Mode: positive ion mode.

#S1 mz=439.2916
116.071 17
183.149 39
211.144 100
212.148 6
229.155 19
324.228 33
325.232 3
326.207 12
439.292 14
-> C22H39N4O5+; most likely C22H38N4O5 as [M+H]+. No structure assigned. Estimated probability 0.97. RT = 3.1 min.
Chance of each structure for C22H38N4O5 [M+H]+: CC(C)CC(N)C(=O)N1CCCC1C(=O)NC(CC(C)C)C(=O)N1CCCC1C(=O)O (in silico): 0.07 | CCC(C)C(N)C(=O)N1CCCC1C(=O)NC(CC(C)C)C(=O)N1CCCC1C(=O)O (in silico): 0.04 | CCC(C)C(NC(=O)C1CCCN1C(=O)C(N)CC(C)C)C(=O)N1CCCC1C(=O)O (in silico): 0.03 | none of these: 0.86
Assigned peaks: m/z 439.292 C22H39N4O5+ precursor | m/z 326.207 C16H28N3O4+ | m/z 324.228 C17H30N3O3+ | m/z 229.155 C11H21N2O3+ | m/z 211.144 C11H19N2O2+ | m/z 183.149 C10H19N2O+ | m/z 116.071 C5H10NO2+

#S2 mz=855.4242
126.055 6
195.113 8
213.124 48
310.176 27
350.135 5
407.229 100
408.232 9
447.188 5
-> No confident match or formula. RT = 3.0 min

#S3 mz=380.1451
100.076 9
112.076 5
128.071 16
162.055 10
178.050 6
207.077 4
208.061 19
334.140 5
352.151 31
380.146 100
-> C17H22N3O7+; most likely C17H21N3O7 as [M+H]+. No structure assigned. Estimated probability 0.88. RT = 3.1 min.
Chance of each structure for C17H21N3O7 [M+H]+: O=CN(O)CCCCC(NC(=O)C1COC(c2ccccc2O)=N1)C(=O)O (in silico): 0.10 | none of these: 0.90
Assigned peaks: m/z 380.146 C17H22N3O7+ precursor | m/z 352.151 C16H22N3O6+ | m/z 334.140 C16H20N3O5+ | m/z 208.061 C10H10NO4+ | m/z 207.077 C10H11N2O3+ | m/z 178.050 C9H8NO3+ | m/z 162.055 C9H8NO2+ | m/z 128.071 C6H10NO2+ | m/z 112.076 C6H10NO+ | m/z 100.076 C5H10NO+

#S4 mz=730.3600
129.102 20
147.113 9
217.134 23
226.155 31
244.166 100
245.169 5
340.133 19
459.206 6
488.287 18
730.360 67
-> C35H52N7O8S+; most likely C35H51N7O8S as [M+H]+. No structure assigned. Class: Carboxylic acids and derivatives. Estimated probability 0.96. RT = 3.0 min.
Assigned peaks: m/z 730.360 C35H52N7O8S+ precursor | m/z 244.166 C11H22N3O3+ | m/z 226.155 C11H20N3O2+ | m/z 217.134 C13H17N2O+ | m/z 147.113 C6H15N2O2+ | m/z 129.102 C6H13N2O+

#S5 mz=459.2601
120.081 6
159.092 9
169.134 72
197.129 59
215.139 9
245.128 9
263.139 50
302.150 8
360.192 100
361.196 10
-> C24H35N4O5+; most likely C24H34N4O5 as [M+H]+. No structure assigned. Estimated probability 0.96. RT = 3.0 min.
Chance of each structure for C24H34N4O5 [M+H]+: CC(C)C(N)C(=O)N1CCCC1C(=O)N1CCCC1C(=O)NC(Cc1ccccc1)C(=O)O (in silico): 0.23 | none of these: 0.77
Assigned peaks: m/z 360.192 C19H26N3O4+ | m/z 302.150 C16H20N3O3+ | m/z 263.139 C14H19N2O3+ | m/z 245.128 C14H17N2O2+ | m/z 215.139 C10H19N2O3+ | m/z 197.129 C10H17N2O2+ | m/z 169.134 C9H17N2O+ | m/z 159.092 C10H11N2+ | m/z 120.081 C8H10N+

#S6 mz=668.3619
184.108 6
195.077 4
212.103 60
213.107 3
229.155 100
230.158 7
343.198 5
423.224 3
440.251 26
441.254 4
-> C30H50N7O10+; most likely C30H49N7O10 as [M+H]+. No structure assigned. Class: Peptidomimetics. Estimated probability 1.00. RT = 2.9 min.
Assigned peaks: m/z 229.155 C11H21N2O3+ | m/z 212.103 C9H14N3O3+ | m/z 195.077 C9H11N2O3+ | m/z 184.108 C8H14N3O2+

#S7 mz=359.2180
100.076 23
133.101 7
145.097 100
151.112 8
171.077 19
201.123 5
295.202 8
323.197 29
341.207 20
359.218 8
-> C17H31N2O6+; most likely C17H30N2O6 as [M+H]+. No structure assigned. Estimated probability 0.97. RT = 3.0 min.
Assigned peaks: m/z 359.218 C17H31N2O6+ precursor | m/z 341.207 C17H29N2O5+ | m/z 323.197 C17H27N2O4+ | m/z 295.202 C16H27N2O3+ | m/z 201.123 C9H17N2O3+ | m/z 171.077 C7H11N2O3+ | m/z 151.112 C10H15O+ | m/z 145.097 C6H13N2O2+ | m/z 133.101 C10H13+ | m/z 100.076 C5H10NO+

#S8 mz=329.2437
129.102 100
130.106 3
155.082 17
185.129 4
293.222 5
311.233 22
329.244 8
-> C17H33N2O4+; most likely C17H32N2O4 as [M+H]+. No structure assigned. Estimated probability 0.93. RT = 3.1 min.
Assigned peaks: m/z 329.244 C17H33N2O4+ precursor | m/z 311.233 C17H31N2O3+ | m/z 293.222 C17H29N2O2+ | m/z 155.082 C7H11N2O2+ | m/z 129.102 C6H13N2O+

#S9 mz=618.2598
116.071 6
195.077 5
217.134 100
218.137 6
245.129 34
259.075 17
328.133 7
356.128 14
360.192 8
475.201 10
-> C29H40N5O8S+; most likely C29H39N5O8S as [M+H]+. No structure assigned. Class: Polypeptides. Estimated probability 0.99. RT = 3.0 min.
Chance of each structure for C29H39N5O8S [M+H]+: CS(=O)CCC(NC(=O)C1CCC(=O)N1)C(=O)N1CCCC1C(=O)NC(Cc1ccccc1)C(=O)N1CCCC1C(=O)O (in silico): 0.14 | none of these: 0.86
Assigned peaks: m/z 475.201 C23H31N4O5S+ | m/z 356.128 C15H22N3O5S+ | m/z 245.129 C14H17N2O2+ | m/z 217.134 C13H17N2O+ | m/z 195.077 C9H11N2O3+ | m/z 116.071 C5H10NO2+

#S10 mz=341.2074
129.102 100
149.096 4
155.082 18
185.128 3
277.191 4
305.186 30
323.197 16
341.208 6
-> Composition C17H29N2O5+; not identified further. Class: Carboxylic acids and derivatives. Estimated probability 0.97. May be an in-source fragment of S7. RT = 2.9 min.
Assigned peaks: m/z 341.208 C17H29N2O5+ precursor | m/z 323.197 C17H27N2O4+ | m/z 305.186 C17H25N2O3+ | m/z 155.082 C7H11N2O2+ | m/z 129.102 C6H13N2O+

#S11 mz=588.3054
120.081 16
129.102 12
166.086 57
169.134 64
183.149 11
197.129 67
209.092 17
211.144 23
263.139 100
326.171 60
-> C29H42N5O8+; most likely C29H41N5O8 as [M+H]+. No structure assigned. Class: Polypeptides. Estimated probability 0.97. RT = 2.8 min.
Chance of each structure for C29H41N5O8 [M+H]+: CC(C)C(NC(=O)C1CCCN1)C(=O)NC(CCC(=O)O)C(=O)N1CCCC1C(=O)NC(Cc1ccccc1)C(=O)O: 0.49 | none of these: 0.51
Assigned peaks: m/z 326.171 C15H24N3O5+ | m/z 263.139 C14H19N2O3+ | m/z 211.144 C11H19N2O2+ | m/z 209.092 C10H13N2O3+ | m/z 197.129 C10H17N2O2+ | m/z 183.149 C10H19N2O+ | m/z 169.134 C9H17N2O+ | m/z 166.086 C9H12NO2+ | m/z 129.102 C6H13N2O+ | m/z 120.081 C8H10N+

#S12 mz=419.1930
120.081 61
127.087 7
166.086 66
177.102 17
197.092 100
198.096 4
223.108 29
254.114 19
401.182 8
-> C20H27N4O6+; most likely C20H26N4O6 as [M+H]+. No structure assigned. Estimated probability 0.96. RT = 3.0 min.
Assigned peaks: m/z 401.182 C20H25N4O5+ | m/z 254.114 C11H16N3O4+ | m/z 223.108 C11H15N2O3+ | m/z 197.092 C9H13N2O3+ | m/z 177.102 C10H13N2O+ | m/z 166.086 C9H12NO2+ | m/z 127.087 C6H11N2O+ | m/z 120.081 C8H10N+

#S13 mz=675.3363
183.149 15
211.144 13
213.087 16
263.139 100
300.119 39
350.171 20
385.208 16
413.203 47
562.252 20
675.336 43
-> C32H47N6O10+; most likely C32H46N6O10 as [M+H]+. No structure assigned. Estimated probability 0.94. RT = 3.2 min.
Assigned peaks: m/z 675.336 C32H47N6O10+ precursor | m/z 562.252 C26H36N5O9+ | m/z 413.203 C18H29N4O7+ | m/z 350.171 C17H24N3O5+ | m/z 300.119 C12H18N3O6+ | m/z 263.139 C14H19N2O3+ | m/z 213.087 C9H13N2O4+ | m/z 211.144 C11H19N2O2+ | m/z 183.149 C10H19N2O+

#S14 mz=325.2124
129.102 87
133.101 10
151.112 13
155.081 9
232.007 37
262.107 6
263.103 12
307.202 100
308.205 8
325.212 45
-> Composition C17H29N2O4+; not identified further. Estimated probability 0.99. RT = 3.1 min.
Assigned peaks: m/z 325.212 C17H29N2O4+ precursor | m/z 307.202 C17H27N2O3+ | m/z 155.081 C7H11N2O2+ | m/z 151.112 C10H15O+ | m/z 133.101 C10H13+ | m/z 129.102 C6H13N2O+

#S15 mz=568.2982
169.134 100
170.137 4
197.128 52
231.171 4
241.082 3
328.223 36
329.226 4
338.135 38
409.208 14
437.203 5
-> C26H42N5O9+; most likely C26H41N5O9 as [M+H]+. No structure assigned. Estimated probability 0.97. RT = 3.0 min.
Chance of each structure for C26H41N5O9 [M+H]+: CC(C)CC(NC(=O)C(NC(=O)C1CCCN1C(=O)C(CCC(=O)O)NC(=O)C1CCC(=O)N1)C(C)C)C(=O)O (in silico): 0.08 | CCC(C)C(NC(=O)C(NC(=O)C1CCCN1C(=O)C(CCC(=O)O)NC(=O)C1CCC(=O)N1)C(C)C)C(=O)O (in silico): 0.03 | none of these: 0.89
Assigned peaks: m/z 437.203 C20H29N4O7+ | m/z 409.208 C19H29N4O6+ | m/z 338.135 C15H20N3O6+ | m/z 328.223 C16H30N3O4+ | m/z 231.171 C11H23N2O3+ | m/z 197.128 C10H17N2O2+ | m/z 169.134 C9H17N2O+

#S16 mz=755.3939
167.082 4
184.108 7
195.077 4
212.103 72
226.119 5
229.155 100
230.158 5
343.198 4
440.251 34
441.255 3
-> C33H55N8O12+; most likely C33H54N8O12 as [M+H]+. No structure assigned. Estimated probability 0.93. RT = 2.9 min.
Assigned peaks: m/z 229.155 C11H21N2O3+ | m/z 226.119 C10H16N3O3+ | m/z 212.103 C9H14N3O3+ | m/z 184.108 C8H14N3O2+ | m/z 167.082 C8H11N2O2+

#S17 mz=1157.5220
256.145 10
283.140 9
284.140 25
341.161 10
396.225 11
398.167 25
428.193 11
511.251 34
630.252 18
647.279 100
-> Not annotated. RT = 3.0 min

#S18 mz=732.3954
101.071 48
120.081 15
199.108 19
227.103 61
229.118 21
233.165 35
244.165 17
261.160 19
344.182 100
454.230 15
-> C35H54N7O10+; most likely C35H53N7O10 as [M+H]+. No structure assigned. Estimated probability 0.93. RT = 3.0 min.
Assigned peaks: m/z 454.230 C20H32N5O7+ | m/z 261.160 C15H21N2O2+ | m/z 244.165 C11H22N3O3+ | m/z 233.165 C14H21N2O+ | m/z 199.108 C9H15N2O3+ | m/z 120.081 C8H10N+ | m/z 101.071 C4H9N2O+

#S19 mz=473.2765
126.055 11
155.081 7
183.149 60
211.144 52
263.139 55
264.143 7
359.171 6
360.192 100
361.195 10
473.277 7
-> C25H37N4O5+; most likely C25H36N4O5 as [M+H]+. No structure assigned. Estimated probability 0.95. RT = 3.1 min.
Chance of each structure for C25H36N4O5 [M+H]+: CCC(C)C(N)C(=O)N1CCCC1C(=O)N1CCCC1C(=O)NC(Cc1ccccc1)C(=O)O (in silico): 0.06 | CC(C)CC(N)C(=O)N1CCCC1C(=O)N1CCCC1C(=O)NC(Cc1ccccc1)C(=O)O (in silico): 0.05 | none of these: 0.89
Assigned peaks: m/z 473.277 C25H37N4O5+ precursor | m/z 360.192 C19H26N3O4+ | m/z 359.171 C18H23N4O4+ | m/z 263.139 C14H19N2O3+ | m/z 211.144 C11H19N2O2+ | m/z 183.149 C10H19N2O+ | m/z 155.081 C7H11N2O2+ | m/z 126.055 C6H8NO2+

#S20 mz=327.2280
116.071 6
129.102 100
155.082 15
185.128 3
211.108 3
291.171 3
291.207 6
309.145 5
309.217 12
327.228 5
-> C17H31N2O4+; most likely C17H30N2O4 as [M+H]+. No structure assigned. Estimated probability 0.85. RT = 2.9 min.
Assigned peaks: m/z 327.228 C17H31N2O4+ precursor | m/z 309.217 C17H29N2O3+ | m/z 291.207 C17H27N2O2+ | m/z 155.082 C7H11N2O2+ | m/z 129.102 C6H13N2O+ | m/z 116.071 C5H10NO2+

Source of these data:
Sample origin: Streptomyces sp.
Mass spectrometer: Q Exactive
Preparation in this study: Strains grown 14 days at 28 C on solid ISP-2 in 96-deep-well plates, extracted with methanol by sonication, dried, redissolved in 50% methanol. Kinetex C18 UHPLC, Q Exactive, positive mode DDA.
Medium: ISP-2 agar
Material: culture extract
Extract: methanol
Time: 14 days
Method: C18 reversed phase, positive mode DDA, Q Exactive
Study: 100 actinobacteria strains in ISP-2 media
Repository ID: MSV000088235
